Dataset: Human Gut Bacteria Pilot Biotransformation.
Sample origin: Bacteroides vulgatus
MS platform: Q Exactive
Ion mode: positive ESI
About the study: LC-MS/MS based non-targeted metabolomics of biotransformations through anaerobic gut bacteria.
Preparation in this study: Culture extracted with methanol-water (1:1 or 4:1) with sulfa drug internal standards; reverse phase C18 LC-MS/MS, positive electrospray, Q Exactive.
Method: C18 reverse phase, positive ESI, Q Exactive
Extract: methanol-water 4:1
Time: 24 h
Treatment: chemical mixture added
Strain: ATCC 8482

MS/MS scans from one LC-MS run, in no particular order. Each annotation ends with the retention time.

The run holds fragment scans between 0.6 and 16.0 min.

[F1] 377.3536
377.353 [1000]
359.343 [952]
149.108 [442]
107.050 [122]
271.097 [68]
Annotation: Ion C24H45N2O+, likely [M+H]+ of C24H44N2O; structure open. Observed at 10.83 min.
Assigned peaks: 107.050: C7H7O+; 149.108: C9H13N2+; 359.343: C24H43N2+; 377.353: C24H45N2O+ precursor

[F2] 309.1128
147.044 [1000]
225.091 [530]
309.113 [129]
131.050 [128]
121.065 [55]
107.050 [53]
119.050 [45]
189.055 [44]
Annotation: Bisdemethoxycurcumin, C19H16O4, [M+H]+, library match (level 2). SMILES c1cc(O)ccc1C=CC(=O)CC(=O)C=Cc1ccc(O)cc1 Alternative with the same formula: 5-hydroxy-1,7-bis(4-hydroxyphenyl)hepta-1,4,6-trien-3-one (O=C(C=Cc1ccc(O)cc1)C=C(O)C=Cc1ccc(O)cc1). Observed at 10.19 min.
Assigned peaks: 107.050: C7H7O+; 119.050: C8H7O+; 121.065: C8H9O+; 131.050: C9H7O+; 147.044: C9H7O2+; 189.055: C11H9O3+; 225.091: C15H13O2+; 309.113: C19H17O4+ precursor

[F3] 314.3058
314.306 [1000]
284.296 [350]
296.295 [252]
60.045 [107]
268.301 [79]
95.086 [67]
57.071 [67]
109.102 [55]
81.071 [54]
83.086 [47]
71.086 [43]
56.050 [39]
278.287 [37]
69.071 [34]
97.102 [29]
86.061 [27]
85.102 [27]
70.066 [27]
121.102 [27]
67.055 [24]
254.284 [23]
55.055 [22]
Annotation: Composition C19H40NO2+; not identified further. Observed at 10.39 min.
Possible structures for C19H39NO2 [M+H]+ (probability): 2-amino-1-hydroxynonadecan-3-one, CCCCCCCCCCCCCCCCC(=O)C(N)CO, p=10%; other, p=90%
Assigned peaks: 55.055: C4H7+; 56.050: C3H6N+; 57.071: C4H9+; 60.045: C2H6NO+; 67.055: C5H7+; 69.071: C5H9+; 70.066: C4H8N+; 71.086: C5H11+; 81.071: C6H9+; 83.086: C6H11+; 85.102: C6H13+; 86.061: C4H8NO+; 95.086: C7H11+; 97.102: C7H13+; 109.102: C8H13+; 121.102: C9H13+; 268.301: C18H38N+; 284.296: C18H38NO+; 296.295: C19H38NO+; 314.306: C19H40NO2+ precursor

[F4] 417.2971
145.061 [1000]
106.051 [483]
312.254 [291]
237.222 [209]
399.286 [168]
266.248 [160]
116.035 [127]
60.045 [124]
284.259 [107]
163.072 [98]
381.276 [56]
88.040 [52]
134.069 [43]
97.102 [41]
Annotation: Ion C21H41N2O6+, likely [M+H]+ of C21H40N2O6; structure open. Class: Carboxylic acids and derivatives. Observed at 10.90 min.
Possible structures for C21H40N2O6 [M+H]+ (probability): CCCCCCCCCCCCCC(O)CC(=O)NCC(=O)NC(CO)C(=O)O (in silico), p=15%; CC(C)CCCCCCCCCCC(O)CC(=O)NCC(=O)NC(CO)C(=O)O (in silico), p=6%; other, p=79%
Assigned peaks: 60.045: C2H6NO+; 88.040: C3H6NO2+; 97.102: C7H13+; 106.051: C3H8NO3+; 116.035: C4H6NO3+; 145.061: C5H9N2O3+; 163.072: C5H11N2O4+; 237.222: C16H29O+; 266.248: C17H32NO+; 284.259: C17H34NO2+; 312.254: C18H34NO3+; 381.276: C21H37N2O4+; 399.286: C21H39N2O5+

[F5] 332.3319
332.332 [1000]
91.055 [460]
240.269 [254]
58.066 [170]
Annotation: [M]+ of C23H42N: Benzyl-dimethyl-tetradecylammonium, CCCCCCCCCCCCCC[N+](C)(C)Cc1ccccc1, or an isomer much like it. Class: Benzene and substituted derivatives. Observed at 10.57 min.
Possible structures for C23H42N [M]+ (probability): Benzyl-dimethyl-tetradecylammonium, CCCCCCCCCCCCCC[N+](C)(C)Cc1ccccc1, p=97%; other, p=3%
Assigned peaks: 58.066: C3H8N+; 91.055: C7H7+; 240.269: C16H34N+; 332.332: C23H42N+ precursor

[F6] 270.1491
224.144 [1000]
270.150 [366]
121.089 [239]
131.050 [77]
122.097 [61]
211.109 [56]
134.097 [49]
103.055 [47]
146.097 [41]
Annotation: Ion C17H20NO2+, likely [M+H]+ of C17H19NO2; structure open. Observed at 10.43 min.
Possible structures for C17H19NO2 [M+H]+ (probability): Cc1cc(C)cc(NC(Cc2ccccc2)C(=O)O)c1 (in silico), p=12%; 2-(3,4-dimethylanilino)-3-phenylpropanoic acid, Cc1ccc(NC(Cc2ccccc2)C(=O)O)cc1C, p=3%; 2-(2,6-dimethylanilino)-3-phenylpropanoic acid, Cc1cccc(C)c1NC(Cc1ccccc1)C(=O)O, p=3%; other, p=82%
Assigned peaks: 103.055: C8H7+; 121.089: C8H11N+•; 122.097: C8H12N+; 131.050: C9H7O+; 134.097: C9H12N+; 146.097: C10H12N+; 224.144: C16H18N+; 270.150: C17H20NO2+ precursor

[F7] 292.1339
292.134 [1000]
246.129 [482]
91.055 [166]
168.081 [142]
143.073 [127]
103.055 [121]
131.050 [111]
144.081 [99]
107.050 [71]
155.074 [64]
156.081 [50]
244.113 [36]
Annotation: Level 3: related to the [M+H]+ ion of 3-phenyl-2-pyrrolylpropanoic acid, O=C(O)C(Cc1ccccc1)n1cccc1, with +C6H4 (+76.0313 Da). That gives C19H17NO2 ([M+H]+). Treat the relationship as a lead only. Observed at 10.64 min.
Assigned peaks: 91.055: C7H7+; 103.055: C8H7+; 107.050: C7H7O+; 131.050: C9H7O+; 144.081: C10H10N+; 155.074: C11H9N+•; 156.081: C11H10N+; 168.081: C12H10N+; 244.113: C18H14N+; 246.129: C18H16N+; 292.134: C19H18NO2+ precursor

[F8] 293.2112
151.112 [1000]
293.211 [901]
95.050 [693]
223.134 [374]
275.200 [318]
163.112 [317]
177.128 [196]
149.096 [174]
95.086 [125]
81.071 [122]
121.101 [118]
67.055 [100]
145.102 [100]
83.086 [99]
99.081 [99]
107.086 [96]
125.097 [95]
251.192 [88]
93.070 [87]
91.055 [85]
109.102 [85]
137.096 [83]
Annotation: Composition C18H29O3+; not identified further. Observed at 10.84 min.
Assigned peaks: 67.055: C5H7+; 81.071: C6H9+; 83.086: C6H11+; 91.055: C7H7+; 93.070: C7H9+; 95.050: C6H7O+; 95.086: C7H11+; 99.081: C6H11O+; 107.086: C8H11+; 109.102: C8H13+; 121.101: C9H13+; 125.097: C8H13O+; 137.096: C9H13O+; 145.102: C11H13+; 149.096: C10H13O+; 151.112: C10H15O+; 163.112: C11H15O+; 177.128: C12H17O+; 223.134: C13H19O3+; 293.211: C18H29O3+ precursor

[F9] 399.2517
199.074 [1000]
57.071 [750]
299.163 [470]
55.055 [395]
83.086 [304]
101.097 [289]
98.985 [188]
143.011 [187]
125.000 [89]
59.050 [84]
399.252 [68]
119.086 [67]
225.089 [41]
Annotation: Best structure, with high confidence: Tri(butoxyethyl)phosphate, CCCCOCCOP(=O)(OCCOCCCC)OCCOCCCC (C18H39O7P, [M+H]+). Observed at 11.16 min.
Possible structures for C18H39O7P [M+H]+ (probability): Tri(butoxyethyl)phosphate, CCCCOCCOP(=O)(OCCOCCCC)OCCOCCCC, p=97%; other, p=3%
Assigned peaks: 55.055: C4H7+; 57.071: C4H9+; 59.050: C3H7O+; 83.086: C6H11+; 98.985: H4O4P+; 101.097: C6H13O+; 119.086: C9H11+; 125.000: C2H6O4P+; 143.011: C2H8O5P+; 199.074: C6H16O5P+; 225.089: C8H18O5P+; 299.163: C12H28O6P+; 399.252: C18H40O7P+ precursor

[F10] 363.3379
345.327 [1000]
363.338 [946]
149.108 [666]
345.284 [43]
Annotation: Composition C23H43N2O+; not identified further. Observed at 10.67 min.
Assigned peaks: 149.108: C9H13N2+; 345.327: C23H41N2+; 363.338: C23H43N2O+ precursor

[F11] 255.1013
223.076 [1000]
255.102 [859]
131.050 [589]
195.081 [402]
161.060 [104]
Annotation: Composition C16H15O3+; not identified further. Observed at 10.30 min.
Assigned peaks: 131.050: C9H7O+; 161.060: C10H9O2+; 195.081: C14H11O+; 223.076: C15H11O2+; 255.102: C16H15O3+ precursor

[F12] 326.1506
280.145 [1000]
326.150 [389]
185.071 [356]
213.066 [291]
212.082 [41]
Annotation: Ion C18H20N3O3+, likely [M+H]+ of C18H19N3O3; structure open. Observed at 10.57 min.
Possible structures for C18H19N3O3 [M+H]+ (probability): CCC(C)C(NC(=O)c1cc2c(cn1)[nH]c1ccccc12)C(=O)O, p=5%; CC(C)CC(NC(=O)c1nccc2c1[nH]c1ccccc12)C(=O)O (in silico), p=4%; CC(C)CC(NC(=O)c1cc2c(cn1)[nH]c1ccccc12)C(=O)O, p=3%; other, p=88%
Assigned peaks: 185.071: C11H9N2O+; 212.082: C12H10N3O+; 213.066: C12H9N2O2+; 280.145: C17H18N3O+; 326.150: C18H20N3O3+ precursor

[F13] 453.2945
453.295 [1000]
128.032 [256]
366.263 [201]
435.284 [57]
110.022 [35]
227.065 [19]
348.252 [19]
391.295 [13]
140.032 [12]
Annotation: Ion C22H42N2NaO6+, likely [M+Na]+ of C22H42N2O6; structure open. Observed at 11.10 min.
Possible structures for C22H42N2O6 [M+Na]+ (probability): N-3-hydroxy-13-methyl-hexadecanoyl glycyl-serine, CC(C)CCCCCCCCCCCC(O)CC(=O)NCC(=O)NC(CO)C(=O)O, p=44%; CCCCCCCCCCCCCCC(O)CC(=O)NCC(=O)NC(CO)C(=O)O (in silico), p=5%; other, p=51%
Assigned peaks: 110.022: C3H5NNaO2+; 128.032: C3H7NNaO3+; 140.032: C4H7NNaO3+; 227.065: C7H12N2NaO5+; 348.252: C19H35NNaO3+; 366.263: C19H37NNaO4+; 391.295: C21H40N2NaO3+; 435.284: C22H40N2NaO5+; 453.295: C22H42N2NaO6+ precursor

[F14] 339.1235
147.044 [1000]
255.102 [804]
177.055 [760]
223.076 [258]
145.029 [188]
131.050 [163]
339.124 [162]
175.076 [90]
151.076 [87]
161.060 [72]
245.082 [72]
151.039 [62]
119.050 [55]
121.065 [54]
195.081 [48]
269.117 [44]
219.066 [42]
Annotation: Putatively Demethoxycurcumin (C20H18O5, [M+H]+): COc1cc(C=CC(=O)CC(=O)C=Cc2ccc(O)cc2)ccc1O. Observed at 10.33 min.
Assigned peaks: 119.050: C8H7O+; 121.065: C8H9O+; 131.050: C9H7O+; 145.029: C9H5O2+; 147.044: C9H7O2+ coumaroyl acylium; 151.039: C8H7O3+; 151.076: C9H11O2+; 161.060: C10H9O2+; 175.076: C11H11O2+; 177.055: C10H9O3+ feruloyl acylium; 195.081: C14H11O+; 219.066: C12H11O4+; 223.076: C15H11O2+; 255.102: C16H15O3+; 269.117: C17H17O3+; 339.124: C20H19O5+ precursor

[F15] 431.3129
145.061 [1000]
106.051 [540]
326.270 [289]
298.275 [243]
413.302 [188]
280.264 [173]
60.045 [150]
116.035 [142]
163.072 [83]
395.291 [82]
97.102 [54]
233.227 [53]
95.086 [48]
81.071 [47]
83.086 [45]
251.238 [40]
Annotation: Ion C22H43N2O6+, likely [M+H]+ of C22H42N2O6; structure open. Observed at 11.09 min.
Possible structures for C22H42N2O6 [M+H]+ (probability): N-3-hydroxy-13-methyl-hexadecanoyl glycyl-serine, CC(C)CCCCCCCCCCCC(O)CC(=O)NCC(=O)NC(CO)C(=O)O, p=30%; CCCCCCCCCCCCCCC(O)CC(=O)NCC(=O)NC(CO)C(=O)O (in silico), p=3%; CCCC(C)CCCCCCCCCC(O)CC(=O)NCC(=O)NC(CO)C(=O)O, p=3%; other, p=64%
Assigned peaks: 60.045: C2H6NO+; 81.071: C6H9+; 83.086: C6H11+; 95.086: C7H11+; 97.102: C7H13+; 106.051: C3H8NO3+; 116.035: C4H6NO3+; 145.061: C5H9N2O3+; 163.072: C5H11N2O4+; 233.227: C17H29+; 251.238: C17H31O+; 280.264: C18H34NO+; 298.275: C18H36NO2+; 326.270: C19H36NO3+; 395.291: C22H39N2O4+; 413.302: C22H41N2O5+

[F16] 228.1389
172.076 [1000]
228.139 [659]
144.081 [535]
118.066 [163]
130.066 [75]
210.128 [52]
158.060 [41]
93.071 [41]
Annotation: Ion C15H18NO+, likely [M+H]+ of C15H17NO; structure open. Observed at 10.54 min.
Assigned peaks: 93.071: C7H9+; 118.066: C8H8N+; 130.066: C9H8N+; 144.081: C10H10N+; 158.060: C10H8NO+; 172.076: C11H10NO+; 210.128: C15H16N+; 228.139: C15H18NO+ precursor

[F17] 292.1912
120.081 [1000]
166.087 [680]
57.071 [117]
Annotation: Phe-C8:0, C17H25NO3, [M+H]+, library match (level 2). SMILES CCCCCCCC(=O)NC(Cc1ccccc1)C(=O)O. Observed at 10.14 min.
Assigned peaks: 57.071: C4H9+; 120.081: C8H10N+ phenylalanine immonium; 166.087: C9H12NO2+

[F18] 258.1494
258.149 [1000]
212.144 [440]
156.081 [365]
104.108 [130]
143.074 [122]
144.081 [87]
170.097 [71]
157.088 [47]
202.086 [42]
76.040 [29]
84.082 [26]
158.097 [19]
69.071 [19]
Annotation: Ion C16H20NO2+, likely [M+H]+ of C16H19NO2; structure open. Observed at 10.69 min.
Possible structures for C16H19NO2 [M+H]+ (probability): 4-methyl-2-(naphthalen-2-ylamino)pentanoic acid, CC(C)CC(Nc1ccc2ccccc2c1)C(=O)O, p=15%; other, p=85%
Assigned peaks: 69.071: C5H9+; 76.040: C2H6NO2+; 84.082: C5H10N+; 104.108: C5H14NO+; 143.074: C10H9N+•; 144.081: C10H10N+; 156.081: C11H10N+; 157.088: C11H11N+•; 158.097: C11H12N+; 170.097: C12H12N+; 202.086: C12H12NO2+; 212.144: C15H18N+; 258.149: C16H20NO2+ precursor

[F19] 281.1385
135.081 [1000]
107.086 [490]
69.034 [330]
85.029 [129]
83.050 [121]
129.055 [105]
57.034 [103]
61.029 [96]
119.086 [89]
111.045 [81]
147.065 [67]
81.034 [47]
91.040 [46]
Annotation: Composition C15H21O5+; not identified further. Observed at 10.36 min.
Possible structures for C15H22O6 [M+H-H2O]+ (probability): Cc1ccc(C2OC(CO)C(O)C(C(O)CO)O2)cc1C, p=27%; Cc1ccc(C2OCC(O)C(C(O)C(O)CO)O2)cc1C, p=9%; Cc1ccc(C2OCC(O)C(C(O)C(O)CO)O2)c(C)c1, p=7%; other, p=57%
Assigned peaks: 57.034: C3H5O+; 61.029: C2H5O2+; 69.034: C4H5O+; 81.034: C5H5O+; 83.050: C5H7O+; 85.029: C4H5O2+; 91.040: C3H7O3+; 107.086: C8H11+; 111.045: C6H7O2+; 119.086: C9H11+; 129.055: C6H9O3+; 135.081: C9H11O+; 147.065: C6H11O4+

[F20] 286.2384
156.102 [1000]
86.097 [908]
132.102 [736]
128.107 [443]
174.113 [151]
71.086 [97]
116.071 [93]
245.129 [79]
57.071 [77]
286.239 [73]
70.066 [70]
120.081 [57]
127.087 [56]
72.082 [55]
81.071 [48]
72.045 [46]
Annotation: Ion C16H32NO3+, likely [M+H]+ of C16H31NO3; structure open. Observed at 10.87 min.
Possible structures for C16H31NO3 [M+H]+ (probability): Leu-C10:0, CCCCCCCCCC(=O)NC(CC(C)C)C(=O)O, p=41%; other, p=59%
Assigned peaks: 57.071: C4H9+; 70.066: C4H8N+; 71.086: C5H11+; 72.045: C3H6NO+; 72.082: C4H10N+; 81.071: C6H9+; 86.097: C5H12N+; 116.071: C5H10NO2+; 120.081: C8H10N+; 128.107: C7H14NO+; 132.102: C6H14NO2+; 156.102: C8H14NO2+; 174.113: C8H16NO3+; 286.239: C16H32NO3+ precursor

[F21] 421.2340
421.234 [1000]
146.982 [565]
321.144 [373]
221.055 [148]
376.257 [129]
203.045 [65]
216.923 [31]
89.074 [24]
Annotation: Ion C18H39NaO7P+, likely [M+Na]+ of C18H39O7P; structure open. Observed at 11.16 min.
Possible structures for C18H39O7P [M+Na]+ (probability): Tri(butoxyethyl)phosphate, CCCCOCCOP(=O)(OCCOCCCC)OCCOCCCC, p=17%; other, p=83%
Assigned peaks: 146.982: C2H5NaO4P+; 203.045: C6H13NaO4P+; 221.055: C6H15NaO5P+; 321.144: C12H27NaO6P+; 421.234: C18H39NaO7P+ precursor

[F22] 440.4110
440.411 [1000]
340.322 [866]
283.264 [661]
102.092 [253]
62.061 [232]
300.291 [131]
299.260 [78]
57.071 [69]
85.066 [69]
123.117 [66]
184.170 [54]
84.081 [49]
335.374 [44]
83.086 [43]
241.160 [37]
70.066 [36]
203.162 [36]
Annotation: Ion C27H54NO3+, likely [M+H]+ of C27H53NO3; structure open. Observed at 10.68 min.
Possible structures for C27H53NO3 [M+H]+ (probability): CCCCCCCCCCCCCCCC(=O)OCCN1C(C)(C)CC(O)CC1(C)C (in silico), p=20%; other, p=80%
Assigned peaks: 57.071: C4H9+; 62.061: C2H8NO+; 70.066: C4H8N+; 83.086: C6H11+; 84.081: C5H10N+; 85.066: C5H9O+; 102.092: C5H12NO+; 123.117: C9H15+; 184.170: C11H22NO+; 283.264: C18H35O2+; 299.260: C18H35O3+; 300.291: C18H38NO2+; 340.322: C21H42NO2+; 440.411: C27H54NO3+ precursor

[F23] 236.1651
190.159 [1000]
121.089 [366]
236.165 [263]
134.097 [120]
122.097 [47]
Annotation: Ion C14H22NO2+, likely [M+H]+ of C14H21NO2; structure open. Class: Carboxylic acids and derivatives. Observed at 10.22 min.
Possible structures for C14H21NO2 [M+H]+ (probability): 2-(2,6-dimethylanilino)-4-methylpentanoic acid, Cc1cccc(C)c1NC(CC(C)C)C(=O)O, p=11%; 2-(3,5-dimethylanilino)-4-methylpentanoic acid, Cc1cc(C)cc(NC(CC(C)C)C(=O)O)c1, p=6%; other, p=83%
Assigned peaks: 121.089: C8H11N+•; 122.097: C8H12N+; 134.097: C9H12N+; 190.159: C13H20N+; 236.165: C14H22NO2+ precursor

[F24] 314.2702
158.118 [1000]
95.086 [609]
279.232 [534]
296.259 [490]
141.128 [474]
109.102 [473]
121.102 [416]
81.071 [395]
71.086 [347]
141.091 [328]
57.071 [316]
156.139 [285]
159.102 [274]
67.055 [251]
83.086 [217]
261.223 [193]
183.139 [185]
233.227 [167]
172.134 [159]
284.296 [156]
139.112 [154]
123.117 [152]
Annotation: Composition C18H36NO3+; not identified further. Observed at 10.32 min.
Assigned peaks: 57.071: C4H9+; 67.055: C5H7+; 71.086: C5H11+; 81.071: C6H9+; 83.086: C6H11+; 95.086: C7H11+; 109.102: C8H13+; 121.102: C9H13+; 123.117: C9H15+; 139.112: C9H15O+; 141.091: C8H13O2+; 141.128: C9H17O+; 156.139: C9H18NO+; 158.118: C8H16NO2+; 159.102: C8H15O3+; 172.134: C9H18NO2+; 183.139: C11H19O2+; 233.227: C17H29+; 261.223: C18H29O+; 279.232: C18H31O2+; 296.259: C18H34NO2+
